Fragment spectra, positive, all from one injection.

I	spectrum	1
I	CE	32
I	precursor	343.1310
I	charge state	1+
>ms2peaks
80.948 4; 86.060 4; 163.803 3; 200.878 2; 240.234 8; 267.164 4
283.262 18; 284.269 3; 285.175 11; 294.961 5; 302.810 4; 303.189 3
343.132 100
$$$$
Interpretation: Not annotated. Elutes at 957 s.

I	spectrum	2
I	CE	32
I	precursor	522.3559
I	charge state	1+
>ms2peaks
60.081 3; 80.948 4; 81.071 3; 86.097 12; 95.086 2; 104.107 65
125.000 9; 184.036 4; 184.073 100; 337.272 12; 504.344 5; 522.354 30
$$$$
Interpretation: [M+H]+ of LPC 18:1, C26H52NO7P (rule-based lipid annotation). Elutes at 957 s.
Peak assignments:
  m/z 86.097 C5H12N+
  m/z 104.107 C5H14NO+
  m/z 125.000 C2H6O4P+
  m/z 184.036 C4H11NO5P+
  m/z 184.073 C5H15NO4P+
  m/z 504.344 C26H51NO6P+ (loss of H2O)
  m/z 522.354 C26H53NO7P+ precursor

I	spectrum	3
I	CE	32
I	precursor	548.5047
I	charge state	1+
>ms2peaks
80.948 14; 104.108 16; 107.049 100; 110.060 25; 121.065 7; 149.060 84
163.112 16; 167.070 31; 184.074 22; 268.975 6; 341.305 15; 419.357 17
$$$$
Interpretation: Ion formula C35H66NO3+; adduct and structure open. Elutes at 969 s.
Peak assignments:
  m/z 107.049 C7H7O+
  m/z 121.065 C8H9O+
  m/z 149.060 C9H9O2+
  m/z 163.112 C11H15O+
  m/z 167.070 C9H11O3+
  m/z 341.305 C21H41O3+

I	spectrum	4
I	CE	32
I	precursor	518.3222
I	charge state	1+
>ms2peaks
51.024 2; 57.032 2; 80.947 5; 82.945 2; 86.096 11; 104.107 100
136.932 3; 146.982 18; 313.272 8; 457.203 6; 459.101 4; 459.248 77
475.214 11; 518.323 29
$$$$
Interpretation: LPC 16:0, C24H50NO7P, [M+Na]+ (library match). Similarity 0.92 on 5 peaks. Elutes at 944 s.
Peak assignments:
  m/z 86.096 C5H12N+
  m/z 104.107 C5H14NO+
  m/z 146.982 C2H5NaO4P+
  m/z 459.248 C21H41NaO7P+ (loss of C3H9N)
  m/z 518.323 C24H50NNaO7P+ precursor

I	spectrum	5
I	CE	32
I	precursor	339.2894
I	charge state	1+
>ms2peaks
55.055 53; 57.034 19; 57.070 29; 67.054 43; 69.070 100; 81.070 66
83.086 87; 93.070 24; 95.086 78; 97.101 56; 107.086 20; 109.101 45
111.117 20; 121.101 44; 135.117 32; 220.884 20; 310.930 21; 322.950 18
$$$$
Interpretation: Ion formula C21H39O3+; adduct and structure open. May be an in-source fragment. Elutes at 951 s.
Peak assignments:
  m/z 55.055 C4H7+
  m/z 57.034 C3H5O+
  m/z 57.070 C4H9+
  m/z 67.054 C5H7+
  m/z 69.070 C5H9+
  m/z 81.070 C6H9+
  m/z 83.086 C6H11+
  m/z 93.070 C7H9+
  m/z 95.086 C7H11+
  m/z 97.101 C7H13+
  m/z 107.086 C8H11+
  m/z 109.101 C8H13+
  m/z 111.117 C8H15+
  m/z 121.101 C9H13+
  m/z 135.117 C10H15+

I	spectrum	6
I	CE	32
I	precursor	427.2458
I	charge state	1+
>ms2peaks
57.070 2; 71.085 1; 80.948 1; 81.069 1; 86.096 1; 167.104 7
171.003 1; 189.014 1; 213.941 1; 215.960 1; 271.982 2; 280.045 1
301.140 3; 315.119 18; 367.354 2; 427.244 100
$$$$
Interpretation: Likely formula C24H36O5 ([M+Na]+, ion C24H36NaO5+). Elutes at 952 s.
Chance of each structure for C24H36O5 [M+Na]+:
  CCCCC(CC)COC(=O)c1ccccc1C(=O)OCC(CC)CCC(C)=O (in silico): 0.08
  2-O-octanoyl 1-O-octyl benzene-1,2-dicarboxylate, CCCCCCCCOC(=O)c1ccccc1C(=O)OC(=O)CCCCCCC: 0.05
  none of these: 0.87
Peak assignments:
  m/z 57.070 C4H9+
  m/z 71.085 C5H11+
  m/z 81.069 C6H9+
  m/z 167.104 C8H16NaO2+
  m/z 315.119 C16H20NaO5+
  m/z 427.244 C24H36NaO5+ precursor

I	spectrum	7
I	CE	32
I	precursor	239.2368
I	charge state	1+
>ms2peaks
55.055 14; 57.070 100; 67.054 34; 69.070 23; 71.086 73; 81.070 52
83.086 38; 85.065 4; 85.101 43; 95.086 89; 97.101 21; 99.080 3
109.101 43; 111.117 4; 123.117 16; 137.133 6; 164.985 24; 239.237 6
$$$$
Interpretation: Ion formula C16H31O+; adduct and structure open. Elutes at 964 s.
Peak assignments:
  m/z 55.055 C4H7+
  m/z 57.070 C4H9+
  m/z 67.054 C5H7+
  m/z 69.070 C5H9+
  m/z 71.086 C5H11+
  m/z 81.070 C6H9+
  m/z 83.086 C6H11+
  m/z 85.101 C6H13+
  m/z 95.086 C7H11+
  m/z 97.101 C7H13+
  m/z 109.101 C8H13+
  m/z 123.117 C9H15+
  m/z 137.133 C10H17+
  m/z 239.237 C16H31O+ precursor

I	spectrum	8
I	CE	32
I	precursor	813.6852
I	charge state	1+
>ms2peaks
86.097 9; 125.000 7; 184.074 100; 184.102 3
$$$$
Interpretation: Fragments are those of a sphingomyelin. Mass fits SM 42:2;O2, C47H93N2O6P, as [M+H]+. Elutes at 960 s.
Peak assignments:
  m/z 86.097 C5H12N+
  m/z 125.000 C2H6O4P+
  m/z 184.074 C5H15NO4P+

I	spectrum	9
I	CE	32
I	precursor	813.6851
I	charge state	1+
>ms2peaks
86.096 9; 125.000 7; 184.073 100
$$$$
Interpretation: sphingomyelin; SM 42:2;O2; C47H93N2O6P; [M+H]+. Elutes at 964 s.
Peak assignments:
  m/z 86.096 C5H12N+
  m/z 125.000 C2H6O4P+
  m/z 184.073 C5H15NO4P+

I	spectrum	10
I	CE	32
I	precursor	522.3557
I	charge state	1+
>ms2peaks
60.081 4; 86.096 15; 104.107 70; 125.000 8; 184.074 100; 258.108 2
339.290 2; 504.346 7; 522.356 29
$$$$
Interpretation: Lipid: LPC 18:1 (C26H52NO7P, [M+H]+). Elutes at 954 s.
Peak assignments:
  m/z 86.096 C5H12N+
  m/z 104.107 C5H14NO+
  m/z 125.000 C2H6O4P+
  m/z 184.074 C5H15NO4P+
  m/z 504.346 C26H51NO6P+ (loss of H2O)
  m/z 522.356 C26H53NO7P+ precursor

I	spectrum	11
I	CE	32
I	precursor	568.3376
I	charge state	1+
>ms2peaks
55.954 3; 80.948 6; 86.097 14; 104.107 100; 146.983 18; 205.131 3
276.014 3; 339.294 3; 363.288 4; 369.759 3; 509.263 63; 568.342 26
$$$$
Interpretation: Likely formula C28H52NO7P ([M+Na]+, ion C28H52NNaO7P+). Elutes at 944 s.
Peak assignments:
  m/z 86.097 C5H12N+
  m/z 104.107 C5H14NO+
  m/z 146.983 C2H5NaO4P+
  m/z 509.263 C25H43NaO7P+ (loss of C3H9N)
  m/z 568.342 C28H52NNaO7P+ precursor

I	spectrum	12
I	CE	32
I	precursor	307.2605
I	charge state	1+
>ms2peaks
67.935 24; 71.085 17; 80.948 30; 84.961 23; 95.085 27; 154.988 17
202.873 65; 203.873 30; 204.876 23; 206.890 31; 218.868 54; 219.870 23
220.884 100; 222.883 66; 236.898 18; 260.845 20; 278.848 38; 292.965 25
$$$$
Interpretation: No annotation. Elutes at 944 s.

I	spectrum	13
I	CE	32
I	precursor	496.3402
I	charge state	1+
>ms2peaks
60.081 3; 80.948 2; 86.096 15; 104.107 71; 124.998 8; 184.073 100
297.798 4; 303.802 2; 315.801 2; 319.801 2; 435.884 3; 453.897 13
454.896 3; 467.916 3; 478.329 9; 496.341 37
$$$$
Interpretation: LPC 16:0, C24H50NO7P, [M+H]+; lysophosphatidylcholine by its class-specific fragments. The spectrum gives chain length, not branching or attachment site. Elutes at 951 s.
Peak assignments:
  m/z 86.096 C5H12N+
  m/z 104.107 C5H14NO+
  m/z 184.073 C5H15NO4P+
  m/z 478.329 C24H49NO6P+ (loss of H2O)
  m/z 496.341 C24H51NO7P+ precursor

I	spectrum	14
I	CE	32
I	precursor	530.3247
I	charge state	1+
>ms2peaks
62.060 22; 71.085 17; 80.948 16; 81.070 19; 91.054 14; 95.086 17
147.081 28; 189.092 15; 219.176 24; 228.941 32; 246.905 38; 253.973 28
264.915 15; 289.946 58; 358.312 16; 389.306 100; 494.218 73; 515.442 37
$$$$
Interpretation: Level 3: LPE 22:4 | C27H48NO7P | [M+H]+. Elutes at 960 s.
Peak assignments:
  m/z 62.060 C2H8NO+
  m/z 71.085 C5H11+
  m/z 81.070 C6H9+
  m/z 91.054 C7H7+
  m/z 95.086 C7H11+
  m/z 147.081 C10H11O+
  m/z 189.092 C12H13O2+
  m/z 389.306 C25H41O3+

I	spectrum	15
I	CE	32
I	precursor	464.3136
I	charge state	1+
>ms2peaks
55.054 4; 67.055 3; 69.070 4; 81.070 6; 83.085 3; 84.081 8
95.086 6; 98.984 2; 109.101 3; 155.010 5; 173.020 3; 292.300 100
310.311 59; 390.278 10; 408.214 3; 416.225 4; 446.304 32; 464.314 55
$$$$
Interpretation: Likely formula C23H46NO6P ([M+H]+, ion C23H47NO6P+). Class: Glycerophospholipids. Elutes at 971 s.
Chance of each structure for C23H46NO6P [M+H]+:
  CCCCCC=CCC=CCCCCCCCCNCCOP(=O)(O)OCC(O)CO (in silico): 0.13
  none of these: 0.87
Peak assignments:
  m/z 69.070 C5H9+
  m/z 81.070 C6H9+
  m/z 84.081 C5H10N+
  m/z 95.086 C7H11+
  m/z 155.010 C3H8O5P+
  m/z 292.300 C20H38N+
  m/z 310.311 C20H40NO+
  m/z 390.278 C20H41NO4P+ (loss of C3H6O2)
  m/z 446.304 C23H45NO5P+ (loss of H2O)
  m/z 464.314 C23H47NO6P+ precursor

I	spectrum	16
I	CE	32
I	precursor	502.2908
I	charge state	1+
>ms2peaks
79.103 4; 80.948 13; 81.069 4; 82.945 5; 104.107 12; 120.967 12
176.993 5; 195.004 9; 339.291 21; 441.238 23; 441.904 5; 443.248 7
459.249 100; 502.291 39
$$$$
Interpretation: Tentative: LPE 18:1 (C23H46NO7P, [M+Na]+). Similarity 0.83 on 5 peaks. Elutes at 956 s.
Peak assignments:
  m/z 176.993 C3H7NaO5P+
  m/z 195.004 C3H9NaO6P+
  m/z 339.291 C21H39O3+
  m/z 441.238 C21H39NaO6P+ (loss of C2H7NO)
  m/z 459.249 C21H41NaO7P+ (loss of C2H5N)
  m/z 502.291 C23H46NNaO7P+ precursor

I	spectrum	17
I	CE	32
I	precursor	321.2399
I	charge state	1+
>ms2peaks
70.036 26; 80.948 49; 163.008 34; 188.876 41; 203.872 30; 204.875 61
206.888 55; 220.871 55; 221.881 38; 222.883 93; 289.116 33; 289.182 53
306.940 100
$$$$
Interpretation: No annotation. Elutes at 956 s.

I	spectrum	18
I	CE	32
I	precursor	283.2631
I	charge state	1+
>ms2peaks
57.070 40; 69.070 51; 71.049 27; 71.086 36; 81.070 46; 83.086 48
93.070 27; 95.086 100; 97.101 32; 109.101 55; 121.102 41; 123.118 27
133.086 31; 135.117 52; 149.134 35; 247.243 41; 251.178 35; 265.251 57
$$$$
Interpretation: Ion formula C18H35O2+; adduct and structure open. Elutes at 949 s.
Peak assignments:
  m/z 57.070 C4H9+
  m/z 69.070 C5H9+
  m/z 71.049 C4H7O+
  m/z 71.086 C5H11+
  m/z 81.070 C6H9+
  m/z 83.086 C6H11+
  m/z 93.070 C7H9+
  m/z 95.086 C7H11+
  m/z 97.101 C7H13+
  m/z 109.101 C8H13+
  m/z 135.117 C10H15+
  m/z 247.243 C18H31+ (loss of 2 H2O)

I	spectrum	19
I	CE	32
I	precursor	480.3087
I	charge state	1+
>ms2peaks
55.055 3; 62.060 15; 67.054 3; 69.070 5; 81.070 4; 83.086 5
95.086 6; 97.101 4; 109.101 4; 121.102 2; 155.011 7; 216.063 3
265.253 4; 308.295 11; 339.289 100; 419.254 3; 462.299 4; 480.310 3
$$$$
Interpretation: lysophosphatidylethanolamine; LPE 18:1; C23H46NO7P; [M+H]+. Elutes at 951 s.
Peak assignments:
  m/z 62.060 C2H8NO+
  m/z 69.070 C5H9+
  m/z 81.070 C6H9+
  m/z 83.086 C6H11+
  m/z 95.086 C7H11+
  m/z 155.011 C3H8O5P+
  m/z 308.295 C20H38NO+
  m/z 339.289 C21H39O3+
  m/z 462.299 C23H45NO6P+ (loss of H2O)
  m/z 480.310 C23H47NO7P+ precursor

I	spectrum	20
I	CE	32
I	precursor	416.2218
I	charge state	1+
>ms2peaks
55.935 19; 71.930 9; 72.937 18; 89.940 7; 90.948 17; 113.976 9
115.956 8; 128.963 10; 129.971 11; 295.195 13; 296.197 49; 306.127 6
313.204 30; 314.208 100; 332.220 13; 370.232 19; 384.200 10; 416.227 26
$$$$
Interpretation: No confident match or formula. Elutes at 965 s.

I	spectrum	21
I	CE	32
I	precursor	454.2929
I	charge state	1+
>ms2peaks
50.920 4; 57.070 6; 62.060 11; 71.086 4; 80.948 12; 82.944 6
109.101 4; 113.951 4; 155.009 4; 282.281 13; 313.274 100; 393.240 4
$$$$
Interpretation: lysophosphatidylethanolamine; LPE 16:0; C21H44NO7P; [M+H]+. Elutes at 946 s.
Peak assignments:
  m/z 57.070 C4H9+
  m/z 62.060 C2H8NO+
  m/z 71.086 C5H11+
  m/z 313.274 C19H37O3+
  m/z 393.240 C19H38O6P+ (loss of C2H7NO)

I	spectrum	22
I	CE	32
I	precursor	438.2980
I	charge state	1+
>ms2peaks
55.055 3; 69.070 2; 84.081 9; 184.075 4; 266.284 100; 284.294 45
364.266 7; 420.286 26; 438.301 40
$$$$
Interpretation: Lipid LPE O-16:1 (C21H44NO6P, [M+H]+); chains and positions are not fixed. Elutes at 962 s.
Peak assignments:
  m/z 84.081 C5H10N+
  m/z 266.284 C18H36N+
  m/z 284.294 C18H38NO+
  m/z 438.301 C21H45NO6P+ precursor

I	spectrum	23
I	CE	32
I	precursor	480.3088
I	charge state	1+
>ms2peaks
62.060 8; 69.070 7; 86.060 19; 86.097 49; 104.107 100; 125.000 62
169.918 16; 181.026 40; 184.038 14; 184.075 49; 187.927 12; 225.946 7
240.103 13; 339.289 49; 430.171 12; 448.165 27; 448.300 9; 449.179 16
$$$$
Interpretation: Ion formula C23H47NO7P+; adduct and structure open. Class: Glycerophospholipids. Elutes at 959 s.
Peak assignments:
  m/z 62.060 C2H8NO+
  m/z 69.070 C5H9+
  m/z 86.060 C4H8NO+
  m/z 86.097 C5H12N+
  m/z 104.107 C5H14NO+
  m/z 125.000 C2H6O4P+
  m/z 181.026 C5H10O5P+
  m/z 184.038 C4H11NO5P+
  m/z 339.289 C21H39O3+

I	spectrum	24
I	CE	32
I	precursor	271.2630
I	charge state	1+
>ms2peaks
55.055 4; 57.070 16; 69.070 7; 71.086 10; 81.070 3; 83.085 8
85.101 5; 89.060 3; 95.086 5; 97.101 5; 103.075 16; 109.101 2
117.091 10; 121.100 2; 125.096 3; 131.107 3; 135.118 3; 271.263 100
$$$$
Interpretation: Likely formula C17H34O2 ([M+H]+, ion C17H35O2+). Elutes at 964 s.
Chance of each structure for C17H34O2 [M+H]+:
  Methyl hexadecanoate, CCCCCCCCCCCCCCCC(=O)OC: 0.38
  none of these: 0.62
Peak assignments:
  m/z 55.055 C4H7+
  m/z 57.070 C4H9+
  m/z 69.070 C5H9+
  m/z 71.086 C5H11+
  m/z 81.070 C6H9+
  m/z 83.085 C6H11+
  m/z 85.101 C6H13+
  m/z 95.086 C7H11+
  m/z 97.101 C7H13+
  m/z 103.075 C5H11O2+
  m/z 109.101 C8H13+
  m/z 117.091 C6H13O2+
  m/z 121.100 C9H13+
  m/z 125.096 C8H13O+
  m/z 131.107 C7H15O2+
  m/z 271.263 C17H35O2+ precursor

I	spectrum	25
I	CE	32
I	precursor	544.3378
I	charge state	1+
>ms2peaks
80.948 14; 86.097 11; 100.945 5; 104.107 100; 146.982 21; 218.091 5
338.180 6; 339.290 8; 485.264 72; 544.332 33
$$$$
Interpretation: C26H52NO7P, seen as [M+Na]+: LPC 18:1. The chain is known only by its carbons and double bonds. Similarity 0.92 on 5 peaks. Elutes at 954 s.
Peak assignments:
  m/z 86.097 C5H12N+
  m/z 104.107 C5H14NO+
  m/z 146.982 C2H5NaO4P+
  m/z 339.290 C21H39O3+
  m/z 485.264 C23H43NaO7P+ (loss of C3H9N)
  m/z 544.332 C26H52NNaO7P+ precursor

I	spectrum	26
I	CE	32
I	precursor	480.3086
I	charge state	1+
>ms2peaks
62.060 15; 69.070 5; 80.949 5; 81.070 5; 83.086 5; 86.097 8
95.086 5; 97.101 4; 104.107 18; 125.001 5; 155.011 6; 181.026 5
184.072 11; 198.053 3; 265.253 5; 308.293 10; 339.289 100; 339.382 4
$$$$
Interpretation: Ion formula C23H47NO7P+; adduct and structure open. Class: Glycerophospholipids. Elutes at 955 s.
Peak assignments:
  m/z 62.060 C2H8NO+
  m/z 69.070 C5H9+
  m/z 81.070 C6H9+
  m/z 83.086 C6H11+
  m/z 86.097 C5H12N+
  m/z 95.086 C7H11+
  m/z 97.101 C7H13+
  m/z 104.107 C5H14NO+
  m/z 155.011 C3H8O5P+
  m/z 181.026 C5H10O5P+
  m/z 265.253 C18H33O+
  m/z 339.289 C21H39O3+

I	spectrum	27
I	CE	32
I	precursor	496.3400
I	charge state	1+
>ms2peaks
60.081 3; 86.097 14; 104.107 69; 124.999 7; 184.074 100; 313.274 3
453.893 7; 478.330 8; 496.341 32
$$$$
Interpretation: Lipid: LPC 16:0 (C24H50NO7P, [M+H]+). The spectrum gives chain length, not branching or attachment site. Elutes at 948 s.
Peak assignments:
  m/z 86.097 C5H12N+
  m/z 104.107 C5H14NO+
  m/z 124.999 C2H6O4P+
  m/z 184.074 C5H15NO4P+
  m/z 478.330 C24H49NO6P+ (loss of H2O)
  m/z 496.341 C24H51NO7P+ precursor

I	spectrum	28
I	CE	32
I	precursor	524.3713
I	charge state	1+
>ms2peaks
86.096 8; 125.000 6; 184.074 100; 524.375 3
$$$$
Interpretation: Ion formula C26H55NO7P+; adduct and structure open. Class: Glycerophospholipids. Elutes at 967 s.
Peak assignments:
  m/z 86.096 C5H12N+
  m/z 125.000 C2H6O4P+
  m/z 184.074 C5H15NO4P+
  m/z 524.375 C26H55NO7P+ precursor

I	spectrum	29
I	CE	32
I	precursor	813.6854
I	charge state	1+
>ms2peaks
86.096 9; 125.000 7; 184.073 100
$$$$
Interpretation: Level 3: SM 42:2;O2 | C47H93N2O6P | [M+H]+. Sum composition; the individual chains are not resolved. Elutes at 968 s.
Peak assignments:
  m/z 86.096 C5H12N+
  m/z 125.000 C2H6O4P+
  m/z 184.073 C5H15NO4P+

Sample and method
Source: Homo sapiens
Mass spectrometer: Thermo Q Exactive HF-X Orbitrap
Birth outcome: Live birth
Material: seminal plasma
Clinical group: normal semen quality
Sample: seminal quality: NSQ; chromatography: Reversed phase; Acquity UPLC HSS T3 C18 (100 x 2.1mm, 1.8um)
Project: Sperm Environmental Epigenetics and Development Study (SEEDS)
